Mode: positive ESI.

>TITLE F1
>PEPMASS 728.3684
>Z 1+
mz=129.0698 int=19
mz=153.0732 int=14
mz=201.0825 int=40 ion=C12H10FN2+
mz=229.0804 int=50
mz=240.1149 int=19 ion=C11H15FN3O2+
mz=263.1250 int=29
mz=351.1557 int=19
mz=360.1843 int=100
mz=361.1871 int=22
mz=369.1668 int=22
mz=466.2244 int=14
mz=521.2689 int=16
mz=597.2691 int=19
mz=728.3671 int=75 ion=precursor
$$$$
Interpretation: Formula C38H46FN9O5 ([M+H]+), rings plus double bonds: 20. No structure assigned. Elutes at 2.8 min.

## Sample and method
Organism or sample type: Paenibacillus
MS platform: impact HD
Treatment: coffee extract
Time: 96 h
Medium: Nutrient Broth
Material: bacterial culture extract
Title: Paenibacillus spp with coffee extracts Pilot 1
Keywords: Paenibacillus, Coffee
